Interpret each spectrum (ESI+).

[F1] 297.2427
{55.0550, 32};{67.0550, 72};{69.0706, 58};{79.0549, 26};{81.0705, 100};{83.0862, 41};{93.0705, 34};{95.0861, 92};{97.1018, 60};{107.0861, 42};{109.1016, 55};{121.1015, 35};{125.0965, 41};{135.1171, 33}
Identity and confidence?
Lipid FA 18:2;O (C18H32O3, [M+H]+), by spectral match. Retention time: 298 s.
Annotated peaks: 55.0550 C4H7+; 67.0550 C5H7+; 69.0706 C5H9+; 79.0549 C6H7+; 81.0705 C6H9+; 83.0862 C6H11+; 93.0705 C7H9+; 95.0861 C7H11+; 97.1018 C7H13+; 107.0861 C8H11+; 109.1016 C8H13+; 125.0965 C8H13O+

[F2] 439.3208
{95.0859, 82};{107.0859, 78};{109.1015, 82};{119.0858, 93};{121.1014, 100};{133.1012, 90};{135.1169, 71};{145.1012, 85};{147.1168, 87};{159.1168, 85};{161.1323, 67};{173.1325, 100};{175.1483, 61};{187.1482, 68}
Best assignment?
Unassigned. Retention time: 225 s.

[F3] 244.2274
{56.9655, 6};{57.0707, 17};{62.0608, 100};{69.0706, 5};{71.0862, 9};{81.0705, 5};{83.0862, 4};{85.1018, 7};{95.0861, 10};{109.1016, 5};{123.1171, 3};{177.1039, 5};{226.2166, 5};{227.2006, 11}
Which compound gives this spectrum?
Fragments are those of a N-acylethanolamine. Mass fits NAE 12:0, C14H29NO2, as [M+H]+. Retention time: 307 s.
Annotated peaks: 57.0707 C4H9+; 62.0608 C2H8NO+; 69.0706 C5H9+; 71.0862 C5H11+; 81.0705 C6H9+; 83.0862 C6H11+; 85.1018 C6H13+; 95.0861 C7H11+; 109.1016 C8H13+; 226.2166 C14H28NO+ loss of H2O; 227.2006 C14H27O2+ loss of NH3

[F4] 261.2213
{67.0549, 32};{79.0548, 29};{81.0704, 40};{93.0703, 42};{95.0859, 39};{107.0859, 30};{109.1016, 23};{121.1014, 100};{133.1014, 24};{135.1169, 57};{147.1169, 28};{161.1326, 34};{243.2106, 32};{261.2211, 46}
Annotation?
Lipid FA 18:3 (C18H30O2, [M+H-H2O]+), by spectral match. Retention time: 241 s.
Annotated peaks: 67.0549 C5H7+; 79.0548 C6H7+; 81.0704 C6H9+; 93.0703 C7H9+; 95.0859 C7H11+; 107.0859 C8H11+; 109.1016 C8H13+; 243.2106 C18H27+ loss of H2O; 261.2211 precursor

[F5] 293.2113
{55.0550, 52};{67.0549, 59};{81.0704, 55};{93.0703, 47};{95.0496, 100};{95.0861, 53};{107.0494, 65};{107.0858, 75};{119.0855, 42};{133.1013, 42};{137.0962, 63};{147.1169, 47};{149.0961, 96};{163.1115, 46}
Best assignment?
[M+H-H2O]+ of FA 18:3;O2, C18H30O4; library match, given at the level the spectrum supports. Retention time: 266 s.
Annotated peaks: 55.0550 C4H7+; 67.0549 C5H7+; 81.0704 C6H9+; 93.0703 C7H9+; 95.0496 C6H7O+; 95.0861 C7H11+; 107.0494 C7H7O+; 107.0858 C8H11+; 119.0855 C9H11+; 137.0962 C9H13O+; 149.0961 C10H13O+; 163.1115 C11H15O+

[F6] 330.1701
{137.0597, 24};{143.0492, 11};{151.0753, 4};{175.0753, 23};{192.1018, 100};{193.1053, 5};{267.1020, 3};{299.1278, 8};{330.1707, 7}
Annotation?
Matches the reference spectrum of Reticuline. Formula C19H23NO4, ion [M+H]+, structure COc1ccc(CC2c3cc(O)c(OC)cc3CCN2C)cc1O. Retention time: 103 s.
Annotated peaks: 137.0597 C8H9O2+ (*Cc1ccc(OC)c(O)c1); 143.0492 C10H7O+; 151.0753 C9H11O2+; 175.0753 C11H11O2+; 192.1018 C11H14NO2+ (*C1c2cc(O)c(OC)cc2CCN1C); 267.1020 C17H15O3+ loss of C2H9NO; 299.1278 C18H19O4+ loss of CH5N; 330.1707 precursor

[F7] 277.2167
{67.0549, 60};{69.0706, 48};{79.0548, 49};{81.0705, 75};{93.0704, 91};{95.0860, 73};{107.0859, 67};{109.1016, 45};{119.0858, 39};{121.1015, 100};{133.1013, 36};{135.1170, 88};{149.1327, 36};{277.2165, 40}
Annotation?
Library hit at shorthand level: FA 18:3;O | C18H30O3 | [M+H-H2O]+. Retention time: 255 s.
Annotated peaks: 67.0549 C5H7+; 69.0706 C5H9+; 79.0548 C6H7+; 81.0705 C6H9+; 93.0704 C7H9+; 95.0860 C7H11+; 107.0859 C8H11+; 109.1016 C8H13+; 119.0858 C9H11+; 277.2165 precursor

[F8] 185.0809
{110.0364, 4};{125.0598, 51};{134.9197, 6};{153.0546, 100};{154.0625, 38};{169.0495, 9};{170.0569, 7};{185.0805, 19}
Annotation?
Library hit: 3,4,5-Trimethoxyphenol; C9H12O4; [M+H]+; COc1cc(O)cc(OC)c1OC. Retention time: 87 s.
Annotated peaks: 125.0598 C7H9O2+ loss of C2H4O2; 153.0546 C8H9O3+ loss of CH4O; 154.0625 C8H10O3+•; 185.0805 precursor

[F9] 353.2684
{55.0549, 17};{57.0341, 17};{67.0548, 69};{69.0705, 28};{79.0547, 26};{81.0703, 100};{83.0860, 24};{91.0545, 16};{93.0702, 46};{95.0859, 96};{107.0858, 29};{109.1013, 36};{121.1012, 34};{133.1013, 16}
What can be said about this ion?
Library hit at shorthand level: MG 18:3 | C21H36O4 | [M+H]+. Retention time: 229 s.
Annotated peaks: 55.0549 C4H7+; 57.0341 C3H5O+; 67.0548 C5H7+; 69.0705 C5H9+; 79.0547 C6H7+; 81.0703 C6H9+; 83.0860 C6H11+; 91.0545 C7H7+; 93.0702 C7H9+; 95.0859 C7H11+; 107.0858 C8H11+; 109.1013 C8H13+

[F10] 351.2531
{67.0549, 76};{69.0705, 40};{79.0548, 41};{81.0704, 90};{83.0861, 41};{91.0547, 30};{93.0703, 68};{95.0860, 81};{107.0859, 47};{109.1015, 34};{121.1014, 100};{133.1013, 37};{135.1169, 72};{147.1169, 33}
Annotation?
Tentative: 10-Gingerol (C21H34O4, [M+H]+), C(C(=O)CCc1ccc(O)c(OC)c1)C(O)CCCCCCCCC, or a close isomer. Chain isomers are possible. Retention time: 313 s.
Annotated peaks: 67.0549 C5H7+; 69.0705 C5H9+; 79.0548 C6H7+; 81.0704 C6H9+; 83.0861 C6H11+; 91.0547 C7H7+; 93.0703 C7H9+; 95.0860 C7H11+; 107.0859 C8H11+; 109.1015 C8H13+

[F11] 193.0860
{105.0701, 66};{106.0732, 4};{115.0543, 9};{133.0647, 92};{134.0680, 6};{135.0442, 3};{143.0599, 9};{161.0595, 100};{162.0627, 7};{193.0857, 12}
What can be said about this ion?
C11H14O4, seen as [M+H-H2O]+. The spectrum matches Sinapyl alcohol, COc1cc(C=CCO)cc(OC)c1O (MSI level 2). Retention time: 190 s.
Annotated peaks: 105.0701 C8H9+ loss of C3H4O3; 115.0543 C9H7+ loss of C2H6O3; 133.0647 C9H9O+ loss of C2H4O2; 135.0442 C8H7O2+ loss of C3H6O; 161.0595 C10H9O2+ loss of CH4O; 193.0857 precursor

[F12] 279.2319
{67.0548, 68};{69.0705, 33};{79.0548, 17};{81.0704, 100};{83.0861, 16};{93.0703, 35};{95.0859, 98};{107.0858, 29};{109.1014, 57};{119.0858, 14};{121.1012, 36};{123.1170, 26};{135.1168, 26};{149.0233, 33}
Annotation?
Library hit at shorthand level: FA 18:2;O | C18H32O3 | [M+H-H2O]+. Retention time: 207 s.
Annotated peaks: 67.0548 C5H7+; 69.0705 C5H9+; 79.0548 C6H7+; 81.0704 C6H9+; 83.0861 C6H11+; 93.0703 C7H9+; 95.0859 C7H11+; 107.0858 C8H11+; 109.1014 C8H13+; 119.0858 C9H11+

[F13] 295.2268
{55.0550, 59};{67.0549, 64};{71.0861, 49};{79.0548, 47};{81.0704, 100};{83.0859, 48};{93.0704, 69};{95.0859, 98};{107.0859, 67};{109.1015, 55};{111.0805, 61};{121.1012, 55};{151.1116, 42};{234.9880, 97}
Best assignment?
FA 18:3;O, C18H30O3, [M+H]+ (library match). Retention time: 214 s.
Annotated peaks: 55.0550 C4H7+; 67.0549 C5H7+; 71.0861 C5H11+; 79.0548 C6H7+; 81.0704 C6H9+; 83.0859 C6H11+; 93.0704 C7H9+; 95.0859 C7H11+; 107.0859 C8H11+; 109.1015 C8H13+; 151.1116 C10H15O+

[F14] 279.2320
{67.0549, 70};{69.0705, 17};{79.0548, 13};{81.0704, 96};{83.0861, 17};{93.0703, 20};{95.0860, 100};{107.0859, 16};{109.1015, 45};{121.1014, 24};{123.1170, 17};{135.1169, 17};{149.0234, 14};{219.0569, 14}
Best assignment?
FA 18:2;O, C18H32O3, [M+H-H2O]+ (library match). Retention time: 240 s.
Annotated peaks: 67.0549 C5H7+; 69.0705 C5H9+; 79.0548 C6H7+; 81.0704 C6H9+; 83.0861 C6H11+; 93.0703 C7H9+; 95.0860 C7H11+; 107.0859 C8H11+; 109.1015 C8H13+

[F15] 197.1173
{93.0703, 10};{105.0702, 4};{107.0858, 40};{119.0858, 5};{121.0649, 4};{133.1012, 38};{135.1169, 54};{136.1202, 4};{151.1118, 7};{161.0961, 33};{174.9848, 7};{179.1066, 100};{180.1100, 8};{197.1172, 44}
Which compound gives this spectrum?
C11H16O3, seen as [M+H]+. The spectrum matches Loliolide, OC1CC(C)(C)C2=CC(=O)OC2(C)C1 (MSI level 2). Retention time: 135 s.
Annotated peaks: 93.0703 C7H9+; 105.0702 C8H9+ loss of C3H8O3; 107.0858 C8H11+ loss of C3H6O3; 119.0858 C9H11+ loss of C2H6O3; 121.0649 C8H9O+ loss of C3H8O2; 151.1118 C10H15O+ loss of CH2O2; 161.0961 C11H13O+ loss of 2 H2O; 179.1066 C11H15O2+ loss of H2O; 197.1172 precursor

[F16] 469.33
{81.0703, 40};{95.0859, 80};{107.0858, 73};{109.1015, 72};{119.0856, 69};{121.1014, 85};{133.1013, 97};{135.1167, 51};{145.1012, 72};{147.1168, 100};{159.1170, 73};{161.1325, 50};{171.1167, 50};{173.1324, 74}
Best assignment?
Level 3: C30H44O4 | [M+H]+ | CC1(C(=O)O)CCC2(C)CCC3(C)C(=C2C1)CC(=O)C1C2(C)CCC(=O)C(C)(C)C2CCC13C or isomer. Retention time: 231 s.
Annotated peaks: 81.0703 C6H9+; 95.0859 C7H11+; 107.0858 C8H11+; 109.1015 C8H13+; 119.0856 C9H11+; 171.1167 C13H15+

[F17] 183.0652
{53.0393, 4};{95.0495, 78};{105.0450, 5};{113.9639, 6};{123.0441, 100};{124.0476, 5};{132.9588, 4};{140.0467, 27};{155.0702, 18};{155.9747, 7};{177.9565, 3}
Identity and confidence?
Level 2: Syringaldehyde | C9H10O4 | [M+H]+ | COc1cc(C=O)cc(OC)c1O. Retention time: 118 s.
Annotated peaks: 53.0393 C4H5+; 95.0495 C6H7O+ loss of C3H4O3; 123.0441 C7H7O2+ loss of C2H4O2; 140.0467 C7H8O3+•; 155.0702 C8H11O3+ loss of CO

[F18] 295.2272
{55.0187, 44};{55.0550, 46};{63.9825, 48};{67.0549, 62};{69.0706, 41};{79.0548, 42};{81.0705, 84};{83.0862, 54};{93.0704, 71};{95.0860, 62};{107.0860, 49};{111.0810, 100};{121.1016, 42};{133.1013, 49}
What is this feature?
C18H31O3+ fits the precursor and fragments; [M+H]+ of C18H30O3. Structure not assigned. Retention time: 297 s.
Annotated peaks: 55.0187 C3H3O+; 55.0550 C4H7+; 67.0549 C5H7+; 69.0706 C5H9+; 79.0548 C6H7+; 81.0705 C6H9+; 83.0862 C6H11+; 93.0704 C7H9+; 95.0860 C7H11+; 107.0860 C8H11+; 111.0810 C7H11O+

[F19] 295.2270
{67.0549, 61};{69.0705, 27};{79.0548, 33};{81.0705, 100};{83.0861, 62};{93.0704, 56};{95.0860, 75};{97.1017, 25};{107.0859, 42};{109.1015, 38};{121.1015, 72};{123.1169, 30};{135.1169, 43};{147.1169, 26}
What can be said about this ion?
[M+H]+ of C18H30O3. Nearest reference: FA 18:3;O; the fit is partial. Retention time: 258 s.
Annotated peaks: 67.0549 C5H7+; 69.0705 C5H9+; 79.0548 C6H7+; 81.0705 C6H9+; 83.0861 C6H11+; 93.0704 C7H9+; 95.0860 C7H11+; 97.1017 C7H13+; 107.0859 C8H11+; 109.1015 C8H13+

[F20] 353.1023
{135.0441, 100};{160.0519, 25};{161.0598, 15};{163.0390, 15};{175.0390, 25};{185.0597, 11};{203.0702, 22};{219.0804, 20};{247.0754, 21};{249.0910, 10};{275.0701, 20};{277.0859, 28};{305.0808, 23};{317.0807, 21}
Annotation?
Level 3: C20H16O6 | [M+H]+ | Savinin or isomer | O=C1OCC(Cc2ccc3c(c2)OCO3)C1=Cc1ccc2c(c1)OCO2. Retention time: 279 s.
Annotated peaks: 135.0441 C8H7O2+; 160.0519 C10H8O2+•; 161.0598 C10H9O2+; 163.0390 C9H7O3+; 175.0390 C10H7O3+; 185.0597 C12H9O2+; 219.0804 C16H11O+; 247.0754 C17H11O2+; 249.0910 C17H13O2+; 275.0701 C18H11O3+ loss of C2H6O3; 277.0859 C18H13O3+ loss of C2H4O3; 305.0808 C19H13O4+ loss of CH4O2; 317.0807 C20H13O4+ loss of 2 H2O

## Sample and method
Organism or sample type: Euphorbiaceae
Instrument: Q-Exactive Plus
Preparation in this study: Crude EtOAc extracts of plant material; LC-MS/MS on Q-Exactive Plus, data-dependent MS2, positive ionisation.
Setting: New Caledonia
Material: plant crude extract
Method: Q-Exactive Plus, ddMS2, positive mode
Extract: ethyl acetate
Dataset: New Caledonian Euphorbiaceae part2
MassIVE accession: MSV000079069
